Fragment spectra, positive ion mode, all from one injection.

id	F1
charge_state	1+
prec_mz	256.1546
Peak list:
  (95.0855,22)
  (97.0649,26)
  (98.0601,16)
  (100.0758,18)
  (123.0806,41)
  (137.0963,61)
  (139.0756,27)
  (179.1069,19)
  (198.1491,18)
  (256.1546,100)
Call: Ion formula probably C13H22NO4+. Confidence 0.81. RT 10.2 min.
Assigned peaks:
- m/z 95.0855 C7H11+
- m/z 97.0649 C6H9O+
- m/z 98.0601 C5H8NO+
- m/z 100.0758 C5H10NO+
- m/z 123.0806 C8H11O+
- m/z 137.0963 C9H13O+
- m/z 139.0756 C8H11O2+
- m/z 179.1069 C11H15O2+ (loss of C2H7NO2)
- m/z 198.1491 C11H20NO2+ (loss of C2H2O2)
- m/z 256.1546 precursor

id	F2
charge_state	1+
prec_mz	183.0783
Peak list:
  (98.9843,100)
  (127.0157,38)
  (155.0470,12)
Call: Triethyl phosphate, CCOP(=O)(OCC)OCC; C6H15O4P, [M+H]+. No standard was run. Likely class: Organic phosphoric acids and derivatives. Confidence 0.98. RT 3.0 min.
Assigned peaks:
- m/z 98.9843 H4O4P+ (loss of C6H12)
- m/z 127.0157 C2H8O4P+ (loss of C4H8)
- m/z 155.0470 C4H12O4P+ (loss of C2H4)
Possible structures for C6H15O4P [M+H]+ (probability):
- Triethyl phosphate, CCOP(=O)(OCC)OCC (98%)
- something else (2%)

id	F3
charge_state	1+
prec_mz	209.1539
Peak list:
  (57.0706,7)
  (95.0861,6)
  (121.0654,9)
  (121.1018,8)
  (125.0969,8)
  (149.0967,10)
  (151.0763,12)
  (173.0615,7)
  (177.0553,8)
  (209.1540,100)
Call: Ion formula C13H21O2+; adduct and structure open. Confidence 0.98. RT 4.5 min.
Assigned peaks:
- m/z 57.0706 C4H9+
- m/z 95.0861 C7H11+
- m/z 121.0654 C8H9O+ (loss of C5H12O)
- m/z 121.1018 C9H13+ (loss of C4H8O2)
- m/z 125.0969 C8H13O+ (loss of C5H8O)
- m/z 149.0967 C10H13O+ (loss of C3H8O)
- m/z 151.0763 C9H11O2+ (loss of C4H10)
- m/z 209.1540 precursor

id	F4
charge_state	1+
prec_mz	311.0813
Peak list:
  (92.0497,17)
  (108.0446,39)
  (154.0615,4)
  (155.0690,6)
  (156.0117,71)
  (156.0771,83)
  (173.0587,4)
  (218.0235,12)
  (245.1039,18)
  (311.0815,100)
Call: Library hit: Sulfadimethoxine; C12H14N4O4S; [M+H]+; O(C)c1nc(NS(=O)(=O)c2ccc(N)cc2)cc(OC)n1. Ambiguous: Sulfadoxine (COc1ncnc(NS(=O)(=O)c2ccc(N)cc2)c1OC) fits too. Compound class: Benzenoids / Benzene and substituted derivatives. RT 3.3 min.
Assigned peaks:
- m/z 92.0497 C6H6N+
- m/z 108.0446 C6H6NO+
- m/z 154.0615 C6H8N3O2+
- m/z 156.0117 C6H6NO2S+
- m/z 156.0771 C6H10N3O2+
- m/z 218.0235 C6H8N3O4S+ (loss of C6H7N)
- m/z 245.1039 C12H13N4O2+ (loss of H2O2S)
- m/z 311.0815 precursor

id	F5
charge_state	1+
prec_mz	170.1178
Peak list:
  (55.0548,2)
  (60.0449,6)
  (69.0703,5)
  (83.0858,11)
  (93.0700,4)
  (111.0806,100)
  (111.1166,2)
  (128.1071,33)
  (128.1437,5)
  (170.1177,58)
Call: Ion formula C9H16NO2+; adduct and structure open. Confidence 1.00. RT 10.2 min.
Assigned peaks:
- m/z 60.0449 C2H6NO+
- m/z 69.0703 C5H9+
- m/z 83.0858 C6H11+ (loss of C3H5NO2)
- m/z 93.0700 C7H9+ (loss of C2H7NO2)
- m/z 111.0806 C7H11O+ (loss of C2H5NO)
- m/z 128.1071 C7H14NO+ (loss of C2H2O)
- m/z 170.1177 precursor

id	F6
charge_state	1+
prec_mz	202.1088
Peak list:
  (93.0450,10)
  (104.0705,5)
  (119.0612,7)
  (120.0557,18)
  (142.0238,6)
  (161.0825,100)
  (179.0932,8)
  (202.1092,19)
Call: Ion formula C10H12N5+; adduct and structure open. Confidence 0.99. RT 8.1 min.
Assigned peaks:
- m/z 93.0450 C5H5N2+
- m/z 119.0612 C7H7N2+ (loss of C3H5N3)
- m/z 120.0557 C6H6N3+ (loss of C4H6N2)
- m/z 161.0825 C8H9N4+ (loss of C2H3N)
- m/z 202.1092 precursor

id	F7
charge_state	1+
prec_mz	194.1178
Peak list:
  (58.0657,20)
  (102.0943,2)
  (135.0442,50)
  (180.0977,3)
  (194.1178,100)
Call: Ion C11H16NO2+, likely [M+H]+ of C11H15NO2; structure open. Confidence 0.92. RT 0.2 min.
Assigned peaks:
- m/z 58.0657 C3H8N+
- m/z 135.0442 C8H7O2+ (loss of C3H9N)
- m/z 194.1178 precursor
Possible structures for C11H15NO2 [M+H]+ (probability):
- 1,3-Benzodioxolylbutanamine, CCC(N)Cc1ccc2c(c1)OCO2 (28%)
- 3-[[ethyl(methyl)amino]methyl]benzoic acid, CCN(C)Cc1cccc(C(=O)O)c1 (5%)
- something else (67%)

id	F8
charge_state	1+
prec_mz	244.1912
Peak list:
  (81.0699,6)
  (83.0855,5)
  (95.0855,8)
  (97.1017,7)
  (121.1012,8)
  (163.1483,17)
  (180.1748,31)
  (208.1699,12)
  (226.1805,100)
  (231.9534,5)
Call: Ion C13H26NO3+, likely [M+H]+ of C13H25NO3; structure open. Likely class: Fatty Acyls. Confidence 0.96. RT 3.8 min.
Assigned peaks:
- m/z 81.0699 C6H9+
- m/z 83.0855 C6H11+
- m/z 95.0855 C7H11+
- m/z 97.1017 C7H13+
- m/z 121.1012 C9H13+
- m/z 163.1483 C12H19+ (loss of CH7NO3)
- m/z 180.1748 C12H22N+ (loss of CH2O2 + H2O)
- m/z 208.1699 C13H22NO+ (loss of 2 H2O)
- m/z 226.1805 C13H24NO2+ (loss of H2O)
Possible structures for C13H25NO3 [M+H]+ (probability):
- 13-amino-13-oxotridecanoic acid, NC(=O)CCCCCCCCCCCC(=O)O (in silico) (21%)
- something else (79%)

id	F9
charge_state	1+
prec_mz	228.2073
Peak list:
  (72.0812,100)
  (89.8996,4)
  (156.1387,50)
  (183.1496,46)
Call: Ion formula C12H26N3O+; adduct and structure open. Confidence 0.92. RT 3.0 min.
Assigned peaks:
- m/z 72.0812 C4H10N+
- m/z 156.1387 C9H18NO+ (loss of C3H8N2)
- m/z 183.1496 C10H19N2O+ (loss of C2H7N)

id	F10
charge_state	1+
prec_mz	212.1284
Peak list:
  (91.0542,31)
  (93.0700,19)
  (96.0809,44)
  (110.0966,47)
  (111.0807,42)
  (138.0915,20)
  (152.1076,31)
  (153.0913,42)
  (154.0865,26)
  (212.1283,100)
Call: Ion formula C11H18NO3+; adduct and structure open. Confidence 0.99. RT 10.2 min.
Assigned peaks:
- m/z 91.0542 C7H7+
- m/z 93.0700 C7H9+
- m/z 96.0809 C6H10N+
- m/z 110.0966 C7H12N+
- m/z 111.0807 C7H11O+
- m/z 138.0915 C8H12NO+ (loss of C3H6O2)
- m/z 152.1076 C9H14NO+ (loss of C2H4O2)
- m/z 153.0913 C9H13O2+ (loss of C2H5NO)
- m/z 154.0865 C8H12NO2+ (loss of C3H6O)
- m/z 212.1283 precursor

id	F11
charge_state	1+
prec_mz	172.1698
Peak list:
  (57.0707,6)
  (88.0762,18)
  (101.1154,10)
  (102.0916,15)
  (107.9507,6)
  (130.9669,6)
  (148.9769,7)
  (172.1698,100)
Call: Ion C10H22NO+, likely [M+H]+ of C10H21NO; structure open. Confidence 0.94. RT 4.4 min.
Assigned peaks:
- m/z 57.0707 C4H9+
- m/z 88.0762 C4H10NO+ (loss of C6H12)
- m/z 102.0916 C5H12NO+ (loss of C5H10)
- m/z 172.1698 precursor
Possible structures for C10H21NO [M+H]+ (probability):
- Decanamide, CCCCCCCCCC(N)=O (12%)
- N,N-Dimethyloctanamide, CCCCCCCC(=O)N(C)C (7%)
- something else (81%)

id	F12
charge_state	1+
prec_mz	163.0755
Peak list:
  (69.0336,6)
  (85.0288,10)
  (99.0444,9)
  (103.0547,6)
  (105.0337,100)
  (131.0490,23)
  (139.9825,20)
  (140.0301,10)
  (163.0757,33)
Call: Ion formula C10H11O2+; adduct and structure open. Confidence 1.00. RT 0.2 min.
Assigned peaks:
- m/z 69.0336 C4H5O+ (loss of C6H6O)
- m/z 85.0288 C4H5O2+ (loss of C6H6)
- m/z 99.0444 C5H7O2+ (loss of C5H4)
- m/z 103.0547 C8H7+ (loss of C2H4O2)
- m/z 105.0337 C7H5O+ (loss of C3H6O)
- m/z 131.0490 C9H7O+ (loss of CH4O)
- m/z 163.0757 precursor

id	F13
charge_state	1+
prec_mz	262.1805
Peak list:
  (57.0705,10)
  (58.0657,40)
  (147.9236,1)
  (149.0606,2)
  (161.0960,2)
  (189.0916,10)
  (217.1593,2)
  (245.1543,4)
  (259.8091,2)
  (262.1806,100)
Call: Ion formula C16H24NO2+; adduct and structure open. Confidence 1.00. RT 10.2 min.
Assigned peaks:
- m/z 57.0705 C4H9+
- m/z 58.0657 C3H8N+
- m/z 149.0606 C9H9O2+
- m/z 161.0960 C11H13O+
- m/z 189.0916 C12H13O2+ (loss of C4H11N)
- m/z 217.1593 C15H21O+ (loss of CH3NO)
- m/z 245.1543 C16H21O2+ (loss of NH3)
- m/z 262.1806 precursor

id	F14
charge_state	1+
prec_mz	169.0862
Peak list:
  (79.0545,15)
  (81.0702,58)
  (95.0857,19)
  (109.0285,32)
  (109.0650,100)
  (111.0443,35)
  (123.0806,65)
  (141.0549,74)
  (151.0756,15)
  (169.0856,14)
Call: Ion C9H13O3+, likely [M+H]+ of C9H12O3; structure open. Confidence 0.79. RT 0.3 min.
Assigned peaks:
- m/z 79.0545 C6H7+ (loss of C3H6O3)
- m/z 81.0702 C6H9+ (loss of C3H4O3)
- m/z 95.0857 C7H11+ (loss of C2H2O3)
- m/z 109.0285 C6H5O2+ (loss of C3H8O)
- m/z 109.0650 C7H9O+ (loss of C2H4O2)
- m/z 111.0443 C6H7O2+ (loss of C3H6O)
- m/z 123.0806 C8H11O+ (loss of CH2O2)
- m/z 141.0549 C7H9O3+ (loss of C2H4)
- m/z 151.0756 C9H11O2+ (loss of H2O)
- m/z 169.0856 precursor
Possible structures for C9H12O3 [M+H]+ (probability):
- 3-methyl-2-(3-oxobutyl)-2H-furan-5-one, CC(=O)CCC1OC(=O)C=C1C (24%)
- CC(=O)CCC1=C(C)COC1=O (in silico) (8%)
- 3,5-dimethyl-5-(2-oxopropyl)furan-2-one, CC(=O)CC1(C)C=C(C)C(=O)O1 (5%)
- 2-(3-oxobutyl)cyclopentane-1,3-dione, CC(=O)CCC1C(=O)CCC1=O (3%)
- something else (60%)

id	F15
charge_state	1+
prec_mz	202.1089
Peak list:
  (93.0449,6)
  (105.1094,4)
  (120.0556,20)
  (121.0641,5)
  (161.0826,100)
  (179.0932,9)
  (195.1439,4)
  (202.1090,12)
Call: Ion formula C10H12N5+; adduct and structure open. Confidence 0.99. RT 9.0 min.
Assigned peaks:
- m/z 93.0449 C5H5N2+
- m/z 120.0556 C6H6N3+ (loss of C4H6N2)
- m/z 161.0826 C8H9N4+ (loss of C2H3N)
- m/z 202.1090 precursor

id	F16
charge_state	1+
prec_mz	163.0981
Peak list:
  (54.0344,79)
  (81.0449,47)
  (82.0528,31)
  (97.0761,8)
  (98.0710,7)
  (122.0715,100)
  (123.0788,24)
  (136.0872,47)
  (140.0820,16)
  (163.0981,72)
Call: Ion formula C8H11N4+; adduct and structure open. Confidence 1.00. RT 9.0 min.
Assigned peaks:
- m/z 54.0344 C3H4N+
- m/z 81.0449 C4H5N2+ (loss of C4H6N2)
- m/z 97.0761 C5H9N2+ (loss of C3H2N2)
- m/z 98.0710 C4H8N3+ (loss of C4H3N)
- m/z 122.0715 C6H8N3+ (loss of C2H3N)
- m/z 123.0788 C6H9N3+•
- m/z 136.0872 C7H10N3+ (loss of HCN)
- m/z 163.0981 precursor

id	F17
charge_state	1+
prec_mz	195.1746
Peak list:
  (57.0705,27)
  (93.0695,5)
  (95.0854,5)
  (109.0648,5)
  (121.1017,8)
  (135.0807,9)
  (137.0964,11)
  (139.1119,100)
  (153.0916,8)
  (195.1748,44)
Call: Ion formula C13H23O+; adduct and structure open. Confidence 1.00. RT 5.2 min.
Assigned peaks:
- m/z 57.0705 C4H9+
- m/z 93.0695 C7H9+
- m/z 95.0854 C7H11+
- m/z 109.0648 C7H9O+ (loss of C6H14)
- m/z 121.1017 C9H13+ (loss of C4H10O)
- m/z 137.0964 C9H13O+ (loss of C4H10)
- m/z 139.1119 C9H15O+ (loss of C4H8)
- m/z 195.1748 precursor

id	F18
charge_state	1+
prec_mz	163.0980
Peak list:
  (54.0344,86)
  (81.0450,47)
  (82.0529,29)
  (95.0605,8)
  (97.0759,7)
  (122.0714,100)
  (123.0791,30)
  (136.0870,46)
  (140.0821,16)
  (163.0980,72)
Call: Ion formula C8H11N4+; adduct and structure open. Confidence 1.00. RT 8.2 min.
Assigned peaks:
- m/z 54.0344 C3H4N+
- m/z 81.0450 C4H5N2+ (loss of C4H6N2)
- m/z 95.0605 C5H7N2+ (loss of C3H4N2)
- m/z 97.0759 C5H9N2+ (loss of C3H2N2)
- m/z 122.0714 C6H8N3+ (loss of C2H3N)
- m/z 123.0791 C6H9N3+•
- m/z 136.0870 C7H10N3+ (loss of HCN)
- m/z 163.0980 precursor

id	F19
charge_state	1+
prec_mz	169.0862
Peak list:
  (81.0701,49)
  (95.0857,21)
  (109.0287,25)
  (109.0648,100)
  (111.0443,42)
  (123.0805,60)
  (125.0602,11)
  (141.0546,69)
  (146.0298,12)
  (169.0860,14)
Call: Ion C9H13O3+, likely [M+H]+ of C9H12O3; structure open. Confidence 0.78. RT 1.6 min.
Assigned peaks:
- m/z 81.0701 C6H9+ (loss of C3H4O3)
- m/z 95.0857 C7H11+ (loss of C2H2O3)
- m/z 109.0287 C6H5O2+ (loss of C3H8O)
- m/z 109.0648 C7H9O+ (loss of C2H4O2)
- m/z 111.0443 C6H7O2+ (loss of C3H6O)
- m/z 123.0805 C8H11O+ (loss of CH2O2)
- m/z 125.0602 C7H9O2+ (loss of C2H4O)
- m/z 141.0546 C7H9O3+ (loss of C2H4)
- m/z 169.0860 precursor
Possible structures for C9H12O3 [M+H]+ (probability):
- 3-methyl-2-(3-oxobutyl)-2H-furan-5-one, CC(=O)CCC1OC(=O)C=C1C (24%)
- CC(=O)CCC1=C(C)COC1=O (in silico) (8%)
- 3,5-dimethyl-5-(2-oxopropyl)furan-2-one, CC(=O)CC1(C)C=C(C)C(=O)O1 (5%)
- 2-(3-oxobutyl)cyclopentane-1,3-dione, CC(=O)CCC1C(=O)CCC1=O (3%)
- something else (60%)

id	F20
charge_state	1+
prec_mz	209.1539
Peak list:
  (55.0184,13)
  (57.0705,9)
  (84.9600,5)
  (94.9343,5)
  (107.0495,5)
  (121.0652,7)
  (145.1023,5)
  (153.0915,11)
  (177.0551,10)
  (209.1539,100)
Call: Ion formula C13H21O2+; adduct and structure open. Confidence 0.95. RT 3.7 min.
Assigned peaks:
- m/z 55.0184 C3H3O+
- m/z 57.0705 C4H9+
- m/z 107.0495 C7H7O+
- m/z 121.0652 C8H9O+ (loss of C5H12O)
- m/z 145.1023 C11H13+ (loss of C2H8O2)
- m/z 153.0915 C9H13O2+ (loss of C4H8)
- m/z 209.1539 precursor
Possible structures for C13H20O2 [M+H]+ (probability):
- 1-(2-methoxyethyl)-4-[(2-methylpropan-2-yl)oxy]benzene, COCCc1ccc(OC(C)(C)C)cc1 (13%)
- something else (87%)

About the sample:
MS platform: Q Exactive
Run type: blank
Study: Pharm vs Control Skin study
